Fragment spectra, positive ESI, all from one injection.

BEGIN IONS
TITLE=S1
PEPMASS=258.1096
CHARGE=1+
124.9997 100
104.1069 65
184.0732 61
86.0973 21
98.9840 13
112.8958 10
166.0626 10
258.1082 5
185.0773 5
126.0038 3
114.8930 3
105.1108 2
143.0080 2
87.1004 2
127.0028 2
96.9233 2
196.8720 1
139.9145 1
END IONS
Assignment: [M+H]+, C8H20NO6P, C[N+](C)(C)CCOP(=O)([O-])OCC(O)CO, Glycero-3-phosphocholine [level 2] No standard was run, so an isomer is possible. Elutes at 37 s.
Peak formulas, by exact mass: 258.1082 C8H21NO6P+ precursor; 184.0732 C5H15NO4P+ phosphocholine head group; 166.0626 C5H13NO3P+ from *P(=O)([O-])OCC[N+](C)(C)C; 124.9997 C2H6O4P+ loss of C6H15NO2; 104.1069 C5H14NO+ choline; 98.9840 H4O4P+ loss of C8H17NO2

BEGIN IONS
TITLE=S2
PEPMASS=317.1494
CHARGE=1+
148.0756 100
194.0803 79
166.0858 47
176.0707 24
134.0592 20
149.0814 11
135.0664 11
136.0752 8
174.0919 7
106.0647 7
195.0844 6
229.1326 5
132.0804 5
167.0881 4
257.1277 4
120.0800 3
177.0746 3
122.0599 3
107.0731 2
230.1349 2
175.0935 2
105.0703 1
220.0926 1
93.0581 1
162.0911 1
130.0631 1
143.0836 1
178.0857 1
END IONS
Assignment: C17H21N2O4+; most likely C17H20N2O4 as [M+H]+. No structure assigned. (p = 0.86). Elutes at 282 s.
Candidates for C17H20N2O4 [M+H]+, with the chance of each: Cc1c(C=O)[nH]c(Cc2[nH]c(C=O)c(C)c2CCC(=O)O)c1C (in silico): 13%; Cc1c(C=O)[nH]c(Cc2[nH]c(C=O)c(CCC(=O)O)c2C)c1C (in silico): 3%; none of these: 84%
Peak formulas, by exact mass: 257.1277 C15H17N2O2+ loss of C2H4O2; 229.1326 C14H17N2O+ loss of C3H4O3; 194.0803 C10H12NO3+ loss of C7H9NO; 176.0707 C10H10NO2+ loss of C7H11NO2; 174.0919 C11H12NO+ loss of C6H9NO3; 166.0858 C9H12NO2+ loss of C8H9NO2; 148.0756 C9H10NO+ loss of C8H11NO3; 136.0752 C8H10NO+ loss of C9H11NO3; 134.0592 C8H8NO+ loss of C9H13NO3; 132.0804 C9H10N+ loss of C8H11NO4; 106.0647 C7H8N+

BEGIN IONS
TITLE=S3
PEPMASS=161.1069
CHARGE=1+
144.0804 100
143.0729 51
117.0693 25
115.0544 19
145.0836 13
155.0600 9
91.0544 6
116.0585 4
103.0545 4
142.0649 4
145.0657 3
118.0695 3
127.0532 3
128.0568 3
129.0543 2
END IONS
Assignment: Composition C10H13N2+; not identified further. (p = 1.00). Elutes at 213 s.
Peak formulas, by exact mass: 144.0804 C10H10N+ loss of NH3; 143.0729 C10H9N+•; 117.0693 C9H9+ loss of CH4N2; 115.0544 C9H7+ loss of CH6N2; 103.0545 C8H7+ loss of C2H6N2; 91.0544 C7H7+ loss of C3H6N2

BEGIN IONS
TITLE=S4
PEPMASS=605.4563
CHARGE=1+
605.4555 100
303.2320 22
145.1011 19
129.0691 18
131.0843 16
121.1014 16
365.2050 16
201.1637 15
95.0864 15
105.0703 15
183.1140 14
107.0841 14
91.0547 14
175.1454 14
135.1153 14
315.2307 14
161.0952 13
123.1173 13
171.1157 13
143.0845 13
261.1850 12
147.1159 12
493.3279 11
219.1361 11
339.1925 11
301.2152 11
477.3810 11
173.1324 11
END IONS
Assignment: Composition C40H61O4+; not identified further. Class: Prenol lipids. (p = 0.94). Elutes at 422 s.
Peak formulas, by exact mass: 605.4555 C40H61O4+ precursor; 493.3279 C32H45O4+ loss of C8H16; 315.2307 C21H31O2+; 303.2320 C20H31O2+; 301.2152 C20H29O2+; 261.1850 C17H25O2+; 201.1637 C15H21+; 173.1324 C13H17+; 171.1157 C13H15+; 161.0952 C11H13O+; 147.1159 C11H15+; 145.1011 C11H13+; 143.0845 C11H11+; 129.0691 C10H9+; 123.1173 C9H15+; 121.1014 C9H13+; 105.0703 C8H9+; 95.0864 C7H11+; 91.0547 C7H7+

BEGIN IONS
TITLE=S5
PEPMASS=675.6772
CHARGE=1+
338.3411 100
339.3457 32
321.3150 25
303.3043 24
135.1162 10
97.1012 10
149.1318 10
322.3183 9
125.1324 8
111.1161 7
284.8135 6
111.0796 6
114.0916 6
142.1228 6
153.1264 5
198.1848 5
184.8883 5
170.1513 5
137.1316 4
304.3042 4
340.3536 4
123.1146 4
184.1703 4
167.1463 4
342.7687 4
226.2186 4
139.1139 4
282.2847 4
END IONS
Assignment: Composition C44H87N2O2+; not identified further. (p = 0.99). Elutes at 572 s.
Peak formulas, by exact mass: 338.3411 C22H44NO+; 321.3150 C22H41O+; 303.3043 C22H39+; 198.1848 C12H24NO+; 184.1703 C11H22NO+; 153.1264 C10H17O+; 149.1318 C11H17+; 142.1228 C8H16NO+; 137.1316 C10H17+; 135.1162 C10H15+; 125.1324 C9H17+; 114.0916 C6H12NO+; 111.1161 C8H15+; 111.0796 C7H11O+; 97.1012 C7H13+

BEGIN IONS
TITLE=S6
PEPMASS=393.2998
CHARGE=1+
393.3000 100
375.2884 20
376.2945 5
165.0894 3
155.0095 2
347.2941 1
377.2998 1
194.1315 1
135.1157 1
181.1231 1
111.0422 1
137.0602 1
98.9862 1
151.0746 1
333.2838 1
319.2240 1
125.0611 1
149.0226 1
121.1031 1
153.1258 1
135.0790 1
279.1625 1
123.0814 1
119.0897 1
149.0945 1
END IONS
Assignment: C24H41O4+; most likely C24H40O4 as [M+H]+. No structure assigned. (p = 0.92). Elutes at 451 s.
Peak formulas, by exact mass: 393.3000 C24H41O4+ precursor; 375.2884 C24H39O3+ loss of H2O; 347.2941 C23H39O2+ loss of CH2O2

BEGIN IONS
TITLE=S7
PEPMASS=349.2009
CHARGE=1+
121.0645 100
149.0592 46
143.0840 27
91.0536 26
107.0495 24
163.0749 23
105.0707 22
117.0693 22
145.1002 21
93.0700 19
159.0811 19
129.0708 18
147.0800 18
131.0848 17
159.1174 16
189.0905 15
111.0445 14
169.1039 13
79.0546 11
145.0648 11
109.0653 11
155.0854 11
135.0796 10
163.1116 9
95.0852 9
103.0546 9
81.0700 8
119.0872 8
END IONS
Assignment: Composition C20H29O5+; not identified further. (p = 1.00). Elutes at 320 s.
Peak formulas, by exact mass: 189.0905 C12H13O2+ loss of C8H16O3; 163.1116 C11H15O+ loss of C9H14O4; 163.0749 C10H11O2+ loss of C10H18O3; 159.1174 C12H15+ loss of C8H14O5; 159.0811 C11H11O+ loss of C9H18O4; 155.0854 C12H11+ loss of C8H18O5; 149.0592 C9H9O2+; 147.0800 C10H11O+; 145.1002 C11H13+; 145.0648 C10H9O+; 135.0796 C9H11O+; 131.0848 C10H11+; 121.0645 C8H9O+; 117.0693 C9H9+; 111.0445 C6H7O2+; 109.0653 C7H9O+; 107.0495 C7H7O+; 105.0707 C8H9+; 103.0546 C8H7+; 95.0852 C7H11+; 93.0700 C7H9+; 91.0536 C7H7+; 81.0700 C6H9+; 79.0546 C6H7+

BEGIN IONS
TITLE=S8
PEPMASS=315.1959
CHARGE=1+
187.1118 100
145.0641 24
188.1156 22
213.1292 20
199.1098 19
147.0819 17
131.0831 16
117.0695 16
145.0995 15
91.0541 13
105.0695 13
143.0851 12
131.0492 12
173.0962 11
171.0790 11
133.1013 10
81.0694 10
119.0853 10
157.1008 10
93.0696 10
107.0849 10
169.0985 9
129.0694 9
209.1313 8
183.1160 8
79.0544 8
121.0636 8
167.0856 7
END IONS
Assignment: Formula C20H26O3, ion [M+H]+. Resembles 1,4a-dimethyl-9-oxo-7-propan-2-yl-3,4,10,10a-tetrahydro-2H-phenanthrene-1-carboxylic acid (CC(C)c1ccc2c(c1)C(=O)CC1C(C)(C(=O)O)CCCC21C) but not peak for peak; possibly an isomer. Elutes at 401 s.
Peak formulas, by exact mass: 209.1313 C16H17+ loss of C4H10O3; 187.1118 C13H15O+ loss of C7H12O2; 173.0962 C12H13O+ loss of C8H14O2; 167.0856 C13H11+ loss of C7H16O3; 145.0641 C10H9O+ loss of C10H18O2; 143.0851 C11H11+ loss of C9H16O3; 133.1013 C10H13+ loss of C10H14O3; 129.0694 C10H9+ loss of C10H18O3; 119.0853 C9H11+ loss of C11H16O3; 117.0695 C9H9+ loss of C11H18O3; 107.0849 C8H11+; 105.0695 C8H9+; 93.0696 C7H9+; 91.0541 C7H7+; 81.0694 C6H9+; 79.0544 C6H7+

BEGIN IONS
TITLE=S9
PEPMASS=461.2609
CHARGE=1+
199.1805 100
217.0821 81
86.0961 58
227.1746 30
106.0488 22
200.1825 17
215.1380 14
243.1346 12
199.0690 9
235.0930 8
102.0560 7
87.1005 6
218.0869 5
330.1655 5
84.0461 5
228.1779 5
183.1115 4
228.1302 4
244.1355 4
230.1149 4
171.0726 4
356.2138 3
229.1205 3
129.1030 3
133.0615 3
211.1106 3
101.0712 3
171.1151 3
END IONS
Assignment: C20H37N4O8+; most likely C20H36N4O8 as [M+H]+. No structure assigned. (p = 0.99). Elutes at 210 s.
Peak formulas, by exact mass: 330.1655 C14H24N3O6+ loss of C6H13NO2; 243.1346 C11H19N2O4+; 235.0930 C8H15N2O6+; 227.1746 C12H23N2O2+; 217.0821 C8H13N2O5+; 215.1380 C10H19N2O3+; 199.1805 C11H23N2O+; 106.0488 C3H8NO3+; 86.0961 C5H12N+

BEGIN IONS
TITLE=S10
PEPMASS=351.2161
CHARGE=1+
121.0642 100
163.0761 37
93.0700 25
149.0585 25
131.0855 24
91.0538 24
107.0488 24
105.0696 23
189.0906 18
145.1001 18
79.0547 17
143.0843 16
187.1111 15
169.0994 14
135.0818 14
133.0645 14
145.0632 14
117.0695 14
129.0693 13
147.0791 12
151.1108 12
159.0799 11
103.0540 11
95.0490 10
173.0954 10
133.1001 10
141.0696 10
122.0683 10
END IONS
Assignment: Composition C20H31O5+; not identified further. (p = 1.00). Elutes at 330 s.
Peak formulas, by exact mass: 189.0906 C12H13O2+ loss of C8H18O3; 187.1111 C13H15O+ loss of C7H16O4; 173.0954 C12H13O+ loss of C8H18O4; 163.0761 C10H11O2+ loss of C10H20O3; 159.0799 C11H11O+ loss of C9H20O4; 151.1108 C10H15O+; 145.1001 C11H13+; 141.0696 C11H9+; 133.1001 C10H13+; 133.0645 C9H9O+; 131.0855 C10H11+; 129.0693 C10H9+; 121.0642 C8H9O+; 117.0695 C9H9+; 107.0488 C7H7O+; 105.0696 C8H9+; 103.0540 C8H7+; 95.0490 C6H7O+; 93.0700 C7H9+; 91.0538 C7H7+; 79.0547 C6H7+

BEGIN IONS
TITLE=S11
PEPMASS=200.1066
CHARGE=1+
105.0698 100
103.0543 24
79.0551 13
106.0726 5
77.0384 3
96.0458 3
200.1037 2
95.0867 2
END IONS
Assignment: Composition C13H14NO+; not identified further. (p = 0.99). Elutes at 236 s.
Peak formulas, by exact mass: 105.0698 C8H9+ loss of C5H5NO; 103.0543 C8H7+ loss of C5H7NO; 79.0551 C6H7+ loss of C7H7NO

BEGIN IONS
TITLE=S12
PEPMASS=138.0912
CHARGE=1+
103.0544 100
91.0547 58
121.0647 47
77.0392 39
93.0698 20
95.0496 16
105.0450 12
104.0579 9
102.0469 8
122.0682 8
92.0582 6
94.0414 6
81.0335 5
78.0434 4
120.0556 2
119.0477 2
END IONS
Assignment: Neutral formula C8H11NO ([M+H]+); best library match Tyramine, SMILES c1(O)ccc(CCN)cc1. Elutes at 67 s.
Peak formulas, by exact mass: 121.0647 C8H9O+ loss of NH3; 103.0544 C8H7+ loss of H2O + NH3; 95.0496 C6H7O+ loss of C2H5N; 93.0698 C7H9+ loss of CH3NO; 91.0547 C7H7+ benzyl/tropylium; 77.0392 C6H5+ phenyl

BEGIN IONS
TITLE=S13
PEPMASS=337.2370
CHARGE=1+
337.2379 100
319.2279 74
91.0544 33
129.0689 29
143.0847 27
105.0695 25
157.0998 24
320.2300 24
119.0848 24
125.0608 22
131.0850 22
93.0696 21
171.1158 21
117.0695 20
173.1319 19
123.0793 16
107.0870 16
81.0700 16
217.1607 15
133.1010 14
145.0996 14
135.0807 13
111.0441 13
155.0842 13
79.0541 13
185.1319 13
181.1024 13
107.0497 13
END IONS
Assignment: Composition C20H33O4+; not identified further. (p = 1.00). Elutes at 393 s.
Peak formulas, by exact mass: 337.2379 C20H33O4+ precursor; 319.2279 C20H31O3+ loss of H2O; 185.1319 C14H17+ loss of C6H16O4; 173.1319 C13H17+ loss of C7H16O4; 171.1158 C13H15+ loss of C7H18O4; 143.0847 C11H11+ loss of C9H22O4; 135.0807 C9H11O+; 133.1010 C10H13+; 131.0850 C10H11+; 129.0689 C10H9+; 123.0793 C8H11O+; 119.0848 C9H11+; 117.0695 C9H9+; 111.0441 C6H7O2+; 107.0497 C7H7O+; 105.0695 C8H9+; 93.0696 C7H9+; 91.0544 C7H7+; 81.0700 C6H9+; 79.0541 C6H7+

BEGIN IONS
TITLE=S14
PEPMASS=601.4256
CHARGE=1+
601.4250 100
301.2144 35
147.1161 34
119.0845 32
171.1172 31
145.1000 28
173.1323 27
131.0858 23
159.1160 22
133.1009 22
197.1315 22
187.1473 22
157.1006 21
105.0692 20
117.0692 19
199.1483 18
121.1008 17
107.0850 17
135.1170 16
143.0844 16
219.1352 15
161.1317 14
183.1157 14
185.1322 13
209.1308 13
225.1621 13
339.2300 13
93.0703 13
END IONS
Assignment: Composition C40H57O4+; not identified further. (p = 1.00). Elutes at 404 s.
Peak formulas, by exact mass: 601.4250 C40H57O4+ precursor; 339.2300 C23H31O2+; 301.2144 C20H29O2+; 199.1483 C15H19+; 197.1315 C15H17+; 187.1473 C14H19+; 185.1322 C14H17+; 183.1157 C14H15+; 173.1323 C13H17+; 171.1172 C13H15+; 161.1317 C12H17+; 159.1160 C12H15+; 157.1006 C12H13+; 147.1161 C11H15+; 143.0844 C11H11+; 135.1170 C10H15+; 133.1009 C10H13+; 131.0858 C10H11+; 121.1008 C9H13+; 119.0845 C9H11+; 117.0692 C9H9+; 107.0850 C8H11+; 105.0692 C8H9+; 93.0703 C7H9+

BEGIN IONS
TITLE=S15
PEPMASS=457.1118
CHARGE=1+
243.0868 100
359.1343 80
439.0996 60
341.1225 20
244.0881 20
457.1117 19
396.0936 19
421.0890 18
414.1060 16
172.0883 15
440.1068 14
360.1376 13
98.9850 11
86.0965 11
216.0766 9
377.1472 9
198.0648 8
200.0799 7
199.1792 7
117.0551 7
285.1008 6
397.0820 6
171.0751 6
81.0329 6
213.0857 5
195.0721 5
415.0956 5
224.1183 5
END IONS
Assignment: Formula C17H21N4O9P, ion [M+H]+. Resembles flavin mononucleotide (Cc1cc2nc3c(=O)[nH]c(=O)nc-3n(CC(O)C(O)C(O)COP(=O)(O)O)c2cc1C) but not peak for peak; possibly an isomer. Elutes at 226 s.
Peak formulas, by exact mass: 457.1117 C17H22N4O9P+ precursor; 440.1068 C17H21N4O8P+•; 439.0996 C17H20N4O8P+ loss of H2O; 421.0890 C17H18N4O7P+ loss of 2 H2O; 414.1060 C16H21N3O8P+ loss of HNCO; 396.0936 C16H19N3O7P+ loss of CH3NO2; 359.1343 C17H19N4O5+ loss of H3PO4; 285.1008 C12H18N2O4P+ loss of C5H4N2O5; 216.0766 C11H10N3O2+; 200.0799 C4H15N3O4P+; 117.0551 C5H9O3+; 81.0329 C5H5O+

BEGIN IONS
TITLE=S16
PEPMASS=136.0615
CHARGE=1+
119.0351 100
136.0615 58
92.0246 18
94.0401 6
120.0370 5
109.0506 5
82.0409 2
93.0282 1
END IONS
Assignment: [M+H]+ of Adenine (C5H5N5); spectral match. Nc1ncnc2[nH]cnc12. Elutes at 54 s.
Peak formulas, by exact mass: 136.0615 C5H6N5+ precursor; 119.0351 C5H3N4+ loss of NH3; 109.0506 C4H5N4+ loss of HCN; 94.0401 C4H4N3+ loss of CH2N2; 92.0246 C4H2N3+ loss of CH4N2; 82.0409 C3H4N3+ loss of C2H2N2

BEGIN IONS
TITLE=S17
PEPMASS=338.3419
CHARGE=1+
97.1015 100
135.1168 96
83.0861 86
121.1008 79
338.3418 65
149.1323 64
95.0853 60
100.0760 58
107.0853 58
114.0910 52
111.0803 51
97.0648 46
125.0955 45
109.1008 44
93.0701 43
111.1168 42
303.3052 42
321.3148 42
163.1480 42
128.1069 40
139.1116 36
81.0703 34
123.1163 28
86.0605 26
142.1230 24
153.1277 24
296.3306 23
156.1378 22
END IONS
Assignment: Composition C22H44NO+; not identified further. (p = 1.00). Elutes at 571 s.
Peak formulas, by exact mass: 338.3418 C22H44NO+ precursor; 321.3148 C22H41O+ loss of NH3; 303.3052 C22H39+ loss of H2O + NH3; 296.3306 C20H42N+ loss of C2H2O; 163.1480 C12H19+ loss of C10H25NO; 156.1378 C9H18NO+ loss of C13H26; 153.1277 C10H17O+ loss of C12H27N; 149.1323 C11H17+ loss of C11H27NO; 142.1230 C8H16NO+ loss of C14H28; 139.1116 C9H15O+ loss of C13H29N; 135.1168 C10H15+; 128.1069 C7H14NO+; 125.0955 C8H13O+; 123.1163 C9H15+; 121.1008 C9H13+; 114.0910 C6H12NO+; 111.1168 C8H15+; 111.0803 C7H11O+; 109.1008 C8H13+; 107.0853 C8H11+; 100.0760 C5H10NO+; 97.1015 C7H13+; 97.0648 C6H9O+; 95.0853 C7H11+; 93.0701 C7H9+; 86.0605 C4H8NO+; 83.0861 C6H11+; 81.0703 C6H9+

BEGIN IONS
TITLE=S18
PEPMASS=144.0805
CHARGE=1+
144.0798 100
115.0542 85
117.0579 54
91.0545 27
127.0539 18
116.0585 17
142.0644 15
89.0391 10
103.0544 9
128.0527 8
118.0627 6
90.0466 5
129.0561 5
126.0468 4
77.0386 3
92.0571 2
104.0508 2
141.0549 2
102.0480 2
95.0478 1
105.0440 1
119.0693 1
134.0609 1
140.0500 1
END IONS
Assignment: Composition C10H10N+; not identified further. (p = 1.00). Elutes at 213 s.
Peak formulas, by exact mass: 144.0798 C10H10N+ precursor; 127.0539 C10H7+ loss of NH3; 117.0579 C8H7N+•; 115.0542 C9H7+ loss of CH3N; 103.0544 C8H7+ loss of C2H3N; 91.0545 C7H7+ loss of C3H3N; 89.0391 C7H5+ loss of C3H5N

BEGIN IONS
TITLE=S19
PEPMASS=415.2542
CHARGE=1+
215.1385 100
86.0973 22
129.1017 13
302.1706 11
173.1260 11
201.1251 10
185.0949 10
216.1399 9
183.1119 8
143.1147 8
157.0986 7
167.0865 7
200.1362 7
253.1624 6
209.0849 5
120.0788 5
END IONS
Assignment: C19H35N4O6+; most likely C19H34N4O6 as [M+H]+. No structure assigned. Class: Polypeptides. (p = 0.92). Elutes at 223 s.
Candidates for C19H34N4O6 [M+H]+, with the chance of each: CC(C)C(NC(=O)C1CCCN1C(=O)C(NC(=O)C(N)C(C)O)C(C)C)C(=O)O (in silico): 4%; CCC(C)C(NC(=O)C(N)CO)C(=O)N1CCCC1C(=O)NC(C(=O)O)C(C)C (in silico): 4%; CC(C)CC(NC(=O)C(N)CO)C(=O)N1CCCC1C(=O)NC(C(=O)O)C(C)C (in silico): 3%; none of these: 89%
Peak formulas, by exact mass: 302.1706 C13H24N3O5+ loss of C6H11NO; 215.1385 C10H19N2O3+; 183.1119 C9H15N2O2+; 129.1017 C6H13N2O+; 86.0973 C5H12N+

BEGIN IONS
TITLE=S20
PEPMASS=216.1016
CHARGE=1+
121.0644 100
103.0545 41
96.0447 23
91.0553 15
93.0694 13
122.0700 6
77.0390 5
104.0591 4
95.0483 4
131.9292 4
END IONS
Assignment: C13H14NO2+; most likely C13H13NO2 as [M+H]+. No structure assigned. (p = 0.71). Elutes at 198 s.
Peak formulas, by exact mass: 121.0644 C8H9O+ loss of C5H5NO; 103.0545 C8H7+ loss of C5H7NO2; 96.0447 C5H6NO+ loss of C8H8O; 95.0483 C6H7O+ loss of C7H7NO; 93.0694 C7H9+ loss of C6H5NO2; 77.0390 C6H5+ loss of C7H9NO2

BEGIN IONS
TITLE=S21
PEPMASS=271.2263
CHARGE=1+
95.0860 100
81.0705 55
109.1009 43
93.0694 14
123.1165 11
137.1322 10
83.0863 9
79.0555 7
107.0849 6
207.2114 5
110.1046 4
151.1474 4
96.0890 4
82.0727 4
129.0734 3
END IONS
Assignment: C16H31O3+; most likely C16H30O3 as [M+H]+. No structure assigned. (p = 0.84). Elutes at 392 s.
Peak formulas, by exact mass: 207.2114 C15H27+ loss of CH2O2 + H2O; 151.1474 C11H19+ loss of C5H12O3; 137.1322 C10H17+ loss of C6H14O3; 123.1165 C9H15+ loss of C7H16O3; 109.1009 C8H13+ loss of C8H18O3; 107.0849 C8H11+ loss of C8H20O3; 95.0860 C7H11+ loss of C9H20O3; 93.0694 C7H9+ loss of C9H22O3; 83.0863 C6H11+ loss of C10H20O3; 81.0705 C6H9+ loss of C10H22O3

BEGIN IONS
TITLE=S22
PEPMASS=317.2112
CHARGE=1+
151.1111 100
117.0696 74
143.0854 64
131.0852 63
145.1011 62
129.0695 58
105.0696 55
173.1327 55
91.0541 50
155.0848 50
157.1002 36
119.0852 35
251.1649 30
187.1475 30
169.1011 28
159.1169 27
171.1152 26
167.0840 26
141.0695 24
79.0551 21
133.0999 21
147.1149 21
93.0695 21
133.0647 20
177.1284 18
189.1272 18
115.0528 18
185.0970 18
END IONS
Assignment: Level 3: related to the [M+H]+ ion of Dehydroepiandrosterone, CC12CCC3C(CC=C4CC(O)CCC43C)C1CCC2=O, with +CO (+27.9949 Da). 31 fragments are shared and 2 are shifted. Formula C20H28O3, [M+H]+. The scaffold is a hypothesis. Elutes at 370 s.
Peak formulas, by exact mass: 173.1327 C13H17+ loss of C7H12O3; 169.1011 C13H13+ loss of C7H16O3; 159.1169 C12H15+ loss of C8H14O3; 157.1002 C12H13+ loss of C8H16O3; 155.0848 C12H11+ loss of C8H18O3; 145.1011 C11H13+ loss of C9H16O3; 143.0854 C11H11+ loss of C9H18O3; 141.0695 C11H9+ loss of C9H20O3; 133.0647 C9H9O+ loss of C11H20O2; 131.0852 C10H11+ loss of C10H18O3; 129.0695 C10H9+ loss of C10H20O3; 119.0852 C9H11+ loss of C11H18O3; 117.0696 C9H9+; 105.0696 C8H9+; 93.0695 C7H9+; 91.0541 C7H7+; 79.0551 C6H7+

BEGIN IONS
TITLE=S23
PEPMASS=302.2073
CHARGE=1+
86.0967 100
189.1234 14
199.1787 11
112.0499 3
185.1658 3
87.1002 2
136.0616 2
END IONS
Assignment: C14H28N3O4+; most likely C14H27N3O4 as [M+H]+. No structure assigned. (p = 0.94). Elutes at 206 s.
Peak formulas, by exact mass: 189.1234 C8H17N2O3+ loss of C6H11NO; 86.0967 C5H12N+

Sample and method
The study covers: Ulva, Gracilaria, Asparagopsis, Halymenia
Acquired on: maXis
Study design: Untargeted LC-MS/MS profiling of extracts from different seaweed species collected in Hawaii. The design compares species; there are no interventions.
Preparation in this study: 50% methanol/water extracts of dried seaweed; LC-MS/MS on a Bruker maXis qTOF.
Material: seaweed thallus
Extract: 50% methanol/water
Study: Macroalgae samples from Kona, HI
